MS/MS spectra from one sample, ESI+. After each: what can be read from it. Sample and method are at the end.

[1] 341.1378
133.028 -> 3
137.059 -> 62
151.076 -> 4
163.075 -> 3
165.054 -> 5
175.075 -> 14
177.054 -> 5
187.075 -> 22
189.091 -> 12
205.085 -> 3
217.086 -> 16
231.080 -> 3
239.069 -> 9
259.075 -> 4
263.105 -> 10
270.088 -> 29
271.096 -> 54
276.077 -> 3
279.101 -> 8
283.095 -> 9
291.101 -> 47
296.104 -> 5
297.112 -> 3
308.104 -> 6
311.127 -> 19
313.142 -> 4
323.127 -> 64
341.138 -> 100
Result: Fragment formulas: 323.127 C20H19O4+, 137.059 C8H9O2+. Ion formula C20H21O5+; adduct and structure open. tR 7.3 min.

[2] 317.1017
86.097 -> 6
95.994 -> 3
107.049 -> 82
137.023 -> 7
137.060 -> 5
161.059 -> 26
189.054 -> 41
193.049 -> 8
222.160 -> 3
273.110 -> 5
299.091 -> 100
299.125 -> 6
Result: Fragments: 299.091 C17H15O5+, 189.054 C11H9O3+, 161.059 C10H9O2+, 107.049 C7H7O+. Ion C17H17O6+, likely [M+H]+ of C17H16O6; structure open. tR 7.5 min.

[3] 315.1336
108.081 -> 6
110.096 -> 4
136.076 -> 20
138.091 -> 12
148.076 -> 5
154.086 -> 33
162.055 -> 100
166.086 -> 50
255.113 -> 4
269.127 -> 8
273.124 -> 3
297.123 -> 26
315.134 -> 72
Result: Main product ions: 297.123 C17H17N2O3+, 166.086 C9H12NO2+, 162.055 C9H8NO2+, 154.086 C8H12NO2+. Ion C17H19N2O4+, likely [M+H]+ of C17H18N2O4; structure open. tR 7.5 min.

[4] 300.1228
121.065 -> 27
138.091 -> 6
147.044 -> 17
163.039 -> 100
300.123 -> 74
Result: Peaks explained: 163.039 C9H7O3+, 147.044 C9H7O2+, 138.091 C8H12NO+, 121.065 C8H9O+. Ion formula C17H18NO4+; adduct and structure open. tR 7.5 min.

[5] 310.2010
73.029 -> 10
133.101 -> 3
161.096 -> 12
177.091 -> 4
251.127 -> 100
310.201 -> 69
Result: Fragments: 251.127 C14H19O4+, 161.096 C11H13O+, 73.029 C3H5O2+. Ion C17H28NO4+, likely [M]+ of C17H28NO4; structure open. tR 7.8 min.

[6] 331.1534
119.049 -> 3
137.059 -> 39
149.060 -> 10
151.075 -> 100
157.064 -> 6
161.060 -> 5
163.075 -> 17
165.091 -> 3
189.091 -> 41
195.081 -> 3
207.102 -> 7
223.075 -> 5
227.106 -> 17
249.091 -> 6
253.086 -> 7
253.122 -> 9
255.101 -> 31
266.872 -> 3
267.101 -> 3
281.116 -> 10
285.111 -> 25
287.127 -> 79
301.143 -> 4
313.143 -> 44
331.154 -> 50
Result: Fragment formulas: 313.143 C19H21O4+, 287.127 C17H19O4+, 151.075 C9H11O2+. Ion formula C19H23O5+; adduct and structure open. tR 6.7 min.

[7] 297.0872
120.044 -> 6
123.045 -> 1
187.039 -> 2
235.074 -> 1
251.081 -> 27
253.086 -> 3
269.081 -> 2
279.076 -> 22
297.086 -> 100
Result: Fragment formulas: 279.076 C16H11N2O3+, 251.081 C15H11N2O2+, 120.044 C7H6NO+. Ion C16H13N2O4+, likely [M+H]+ of C16H12N2O4; structure open. tR 7.0 min.
Possible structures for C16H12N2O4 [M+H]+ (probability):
  0.22 Oc1cc2[nH]cc(-c3c[nH]c4cc(O)c(O)cc34)c2cc1O
  0.04 2-(5,6-dihydroxy-1H-indol-2-yl)-1H-indole-5,6-diol, Oc1cc2cc(-c3cc4cc(O)c(O)cc4[nH]3)[nH]c2cc1O
  0.74 not listed

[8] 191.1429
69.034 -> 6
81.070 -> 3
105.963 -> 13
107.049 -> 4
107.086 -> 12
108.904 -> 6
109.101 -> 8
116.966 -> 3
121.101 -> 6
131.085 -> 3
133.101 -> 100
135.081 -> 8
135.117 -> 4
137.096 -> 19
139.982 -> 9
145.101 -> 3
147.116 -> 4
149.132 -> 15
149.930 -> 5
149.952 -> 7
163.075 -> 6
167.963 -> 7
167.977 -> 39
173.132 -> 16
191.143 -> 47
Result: Peaks explained: 173.132 C13H17+, 137.096 C9H13O+, 133.101 C10H13+. Ion formula C13H19O+; adduct and structure open. tR 7.4 min.
Possible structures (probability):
  0.08 CC1=CC(=O)CC(C)(C)C1C=CC(C)O as [M+H-H2O]+
  0.05 4-(2,6,6-Trimethylcyclohexa-1,3-dienyl)but-3-en-2-one, CC(=O)C=CC1=C(C)C=CCC1(C)C as [M+H]+
  0.04 CC(=O)C=CC1C(C)=CCC(O)C1(C)C as [M+H-H2O]+
  0.03 Megastigmatrienone, C=CC=CC1C(C)=CC(=O)CC1(C)C as [M+H]+
  0.80 not listed

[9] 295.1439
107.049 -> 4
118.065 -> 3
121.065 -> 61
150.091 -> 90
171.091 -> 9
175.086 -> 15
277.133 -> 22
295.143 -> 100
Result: Ion C18H19N2O2+, likely [M+H]+ of C18H18N2O2; structure open. tR 7.1 min.
Possible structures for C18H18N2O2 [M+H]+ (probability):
  0.22 O=C(CNCCc1ccc(O)cc1)c1c[nH]c2ccccc12 (in silico)
  0.78 not listed

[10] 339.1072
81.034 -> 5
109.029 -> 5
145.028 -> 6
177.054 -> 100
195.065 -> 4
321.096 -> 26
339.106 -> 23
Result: Fragments: 321.096 C16H17O7+, 177.054 C10H9O3+, 109.029 C6H5O2+, 81.034 C5H5O+. Level 3: related to the [M+H-H2O]+ ion of Glucopyranose, 1-O-[(2E)-3-(2-hydroxyphenyl)-1-oxo-2-propen-1-yl]-, O=C(C=Cc1ccccc1O)OC1OC(CO)C(O)C(O)C1O, with +CH2O (+30.0106 Da). 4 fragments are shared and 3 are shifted. That gives C16H19O8+. The scaffold is a hypothesis. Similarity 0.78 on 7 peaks. tR 7.9 min.

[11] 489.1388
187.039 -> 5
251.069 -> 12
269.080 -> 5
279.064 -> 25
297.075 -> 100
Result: Fragments: 297.075 C17H13O5+, 279.064 C17H11O4+. Ion C24H25O11+, likely [M+H]+ of C24H24O11; structure open. tR 7.1 min.

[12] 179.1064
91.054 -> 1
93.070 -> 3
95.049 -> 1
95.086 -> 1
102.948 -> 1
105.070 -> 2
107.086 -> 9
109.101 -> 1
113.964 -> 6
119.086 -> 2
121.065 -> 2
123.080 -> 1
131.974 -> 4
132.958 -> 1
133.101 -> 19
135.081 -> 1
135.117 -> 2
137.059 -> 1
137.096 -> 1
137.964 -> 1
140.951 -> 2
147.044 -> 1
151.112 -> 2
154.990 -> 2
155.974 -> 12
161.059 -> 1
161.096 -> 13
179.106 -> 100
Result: Fragments: 161.096 C11H13O+, 133.101 C10H13+, 107.086 C8H11+. Ion formula C11H15O2+; adduct and structure open. tR 7.3 min.

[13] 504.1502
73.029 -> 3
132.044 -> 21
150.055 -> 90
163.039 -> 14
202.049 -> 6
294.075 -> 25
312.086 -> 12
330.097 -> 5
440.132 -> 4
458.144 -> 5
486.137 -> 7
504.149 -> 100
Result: Assigned ions: 294.075 C17H12NO4+, 150.055 C8H8NO2+, 132.044 C8H6NO+. C24H26NO11+ fits the precursor and fragments; [M+H]+ of C24H25NO11. Structure not assigned. tR 7.2 min.

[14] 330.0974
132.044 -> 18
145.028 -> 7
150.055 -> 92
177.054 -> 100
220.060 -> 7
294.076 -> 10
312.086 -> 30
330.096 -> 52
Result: Main product ions: 177.054 C10H9O3+, 150.055 C8H8NO2+. Tentative composition C17H16NO6+. tR 7.8 min.
Possible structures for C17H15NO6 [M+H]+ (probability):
  0.13 N-Feruloyl-5-hydroxyanthranilic acid, COc1cc(C=CC(=O)Nc2ccc(O)cc2C(=O)O)ccc1O
  0.87 not listed

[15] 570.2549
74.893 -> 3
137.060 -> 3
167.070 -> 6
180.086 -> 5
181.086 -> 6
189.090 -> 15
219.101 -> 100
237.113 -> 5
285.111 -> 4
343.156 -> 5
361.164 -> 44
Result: Main product ions: 361.164 C20H25O6+, 219.101 C13H15O3+. Ion C27H40NO12+, likely [M+NH4]+ of C27H36O12; structure open. tR 6.9 min.

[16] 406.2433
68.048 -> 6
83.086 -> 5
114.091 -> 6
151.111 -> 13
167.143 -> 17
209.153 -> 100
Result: Ion formula C19H36NO8+; adduct and structure open. tR 7.1 min.

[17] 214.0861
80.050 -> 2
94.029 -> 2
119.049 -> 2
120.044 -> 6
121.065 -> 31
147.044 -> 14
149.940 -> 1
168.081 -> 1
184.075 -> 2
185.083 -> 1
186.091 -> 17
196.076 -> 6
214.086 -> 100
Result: Main product ions: 186.091 C12H12NO+, 147.044 C9H7O2+, 121.065 C8H9O+. Ion formula C13H12NO2+; adduct and structure open. tR 7.5 min.

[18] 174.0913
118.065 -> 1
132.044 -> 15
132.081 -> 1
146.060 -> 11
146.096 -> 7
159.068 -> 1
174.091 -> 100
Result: Peaks explained: 146.096 C10H12N+, 146.060 C9H8NO+, 132.044 C8H6NO+, 118.065 C8H8N+. Ion formula C11H12NO+; adduct and structure open. tR 7.9 min.
Possible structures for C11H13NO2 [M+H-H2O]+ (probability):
  0.08 3-hydroxy-3-propyl-1H-indol-2-one, CCCC1(O)C(=O)Nc2ccccc21
  0.04 3-(2-hydroxypropyl)-1H-indol-5-ol, CC(O)Cc1c[nH]c2ccc(O)cc12
  0.88 not listed

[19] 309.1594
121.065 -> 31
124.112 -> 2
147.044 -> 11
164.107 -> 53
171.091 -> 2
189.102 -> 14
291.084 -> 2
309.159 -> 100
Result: Peaks explained: 189.102 C11H13N2O+, 164.107 C10H14NO+, 121.065 C8H9O+. Ion C19H21N2O2+, likely [M+H]+ of C19H20N2O2; structure open. tR 7.4 min.

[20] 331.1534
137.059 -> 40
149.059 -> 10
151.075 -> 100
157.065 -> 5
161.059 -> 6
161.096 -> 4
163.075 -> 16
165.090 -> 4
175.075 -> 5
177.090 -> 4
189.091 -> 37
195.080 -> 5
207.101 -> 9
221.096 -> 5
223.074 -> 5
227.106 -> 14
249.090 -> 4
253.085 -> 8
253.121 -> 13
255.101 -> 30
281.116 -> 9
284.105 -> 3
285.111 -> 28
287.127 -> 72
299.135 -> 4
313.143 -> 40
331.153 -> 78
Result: Ion formula C19H23O5+; adduct and structure open. tR 7.3 min.

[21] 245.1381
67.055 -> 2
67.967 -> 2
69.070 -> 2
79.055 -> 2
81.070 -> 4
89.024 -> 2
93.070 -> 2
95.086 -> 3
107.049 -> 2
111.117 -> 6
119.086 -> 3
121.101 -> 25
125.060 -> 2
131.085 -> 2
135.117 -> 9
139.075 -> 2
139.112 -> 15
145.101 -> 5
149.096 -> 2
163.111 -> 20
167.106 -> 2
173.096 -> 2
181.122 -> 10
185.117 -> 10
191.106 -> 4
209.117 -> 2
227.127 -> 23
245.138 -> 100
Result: Fragment formulas: 227.127 C12H19O4+, 121.101 C9H13+. Ion C12H21O5+, likely [M+H]+ of C12H20O5; structure open. tR 7.9 min.
Possible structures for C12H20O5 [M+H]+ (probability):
  0.09 Pandangolide 1a, CC1CCCCCC(O)C(=O)C(O)CC(=O)O1
  0.05 6-[5-(carboxymethyl)oxolan-2-yl]hexanoic acid, O=C(O)CCCCCC1CCC(CC(=O)O)O1
  0.03 O=C(O)CCCCCCCC1OC(=O)CC1O
  0.83 not listed

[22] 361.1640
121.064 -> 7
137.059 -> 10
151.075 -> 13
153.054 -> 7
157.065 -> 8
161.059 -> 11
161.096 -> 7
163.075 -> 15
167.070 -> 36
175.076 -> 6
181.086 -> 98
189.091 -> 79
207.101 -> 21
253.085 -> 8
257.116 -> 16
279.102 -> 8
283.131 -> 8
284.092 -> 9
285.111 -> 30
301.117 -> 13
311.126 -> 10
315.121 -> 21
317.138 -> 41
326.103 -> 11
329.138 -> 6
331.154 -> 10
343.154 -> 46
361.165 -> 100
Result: Fragment formulas: 343.154 C20H23O5+, 317.138 C18H21O5+, 189.091 C12H13O2+, 181.086 C10H13O3+. Ion formula C20H25O6+; adduct and structure open. tR 6.9 min.

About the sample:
Organism or sample type: Solanum
Instrument: Q Exactive Plus
Preparation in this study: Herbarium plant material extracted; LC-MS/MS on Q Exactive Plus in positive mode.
Method: positive mode, Q Exactive Plus
Material: herbarium plant specimen
Project: RFA Herbarium Solanum samples 2018
Repository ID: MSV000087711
